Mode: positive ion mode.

dict(spectrum="F1", chargeState="1+", precursorMz=740.5267, m_z=[601.509, 600.508, 599.501, 337.262, 306.268, 290.163, 274.164, 272.150, 263.220, 244.154], RelativeIntensity=[17, 49, 100, 17, 11, 5, 6, 7, 7, 14], assignment=["", "C35H71NO4P+", "C39H67O4+", "C20H35NO3+•", "", "", "C13H24NO5+", "C13H22NO5+", "", "C12H22NO4+"])
PE 36:4, C41H74NO8P, [M+H]+; phosphatidylethanolamine by its class-specific fragments. Observed at 331 s.

dict(spectrum="F2", chargeState="1+", precursorMz=748.4189, m_z=[748.417, 731.410, 730.408, 458.232, 457.226, 412.142, 394.133, 337.265, 292.178, 274.167], RelativeIntensity=[94, 33, 81, 27, 100, 42, 51, 24, 43, 67], assignment=["precursor", "", "C41H51F3N7O2+", "", "C27H29N4O3+", "C23H18N5O3+", "", "", "", ""])
Formula C41H52F3N7O3 ([M+H]+), rings plus double bonds: 18. No structure assigned. Observed at 334 s.

dict(spectrum="F3", chargeState="1+", precursorMz=740.5253, m_z=[603.532, 601.508, 600.505, 599.501, 337.263, 306.268, 263.222, 123.090, 109.073, 95.056], RelativeIntensity=[9, 11, 56, 100, 11, 4, 10, 7, 6, 8], assignment=["C39H71O4+", "", "", "C39H67O4+", "", "", "C14H31O4+", "", "", ""])
phosphatidylethanolamine; PE 36:4; C41H74NO8P; [M+H]+. Observed at 366 s.

dict(spectrum="F4", chargeState="1+", precursorMz=702.5106, m_z=[603.531, 601.525, 563.502, 562.485, 561.488, 306.265, 263.221, 256.155, 225.202, 86.066], RelativeIntensity=[9, 7, 10, 36, 100, 7, 9, 15, 7, 7], assignment=["", "", "C36H67O4+", "C35H64NO4+", "C36H65O4+", "C16H36NO4+", "C14H31O4+", "C13H22NO4+", "", ""])
Lipid: PE 33:2 (C38H72NO8P, [M+H]+). Only the total of carbons and double bonds is known. Observed at 377 s.

dict(spectrum="F5", chargeState="1+", precursorMz=716.5251, m_z=[621.485, 600.505, 599.503, 577.512, 576.505, 575.501, 306.266, 263.223, 239.221, 109.073], RelativeIntensity=[16, 7, 15, 15, 46, 100, 6, 8, 7, 7], assignment=["C34H70O7P+", "", "", "", "", "C37H67O4+", "C16H36NO4+", "", "", ""])
Lipid: PE 34:2 (C39H74NO8P, [M+H]+). Observed at 419 s.

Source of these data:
Organism or sample type: Lactarius luculentus var. laetus
Mass spectrometer: impact HD
Sample metadata: extract: methanol; material: mushroom fruiting body tissue; setting: wild collected, mushroom festival, rural
Study: Mount Pisgah Mushrooms 2019 Samples
Repository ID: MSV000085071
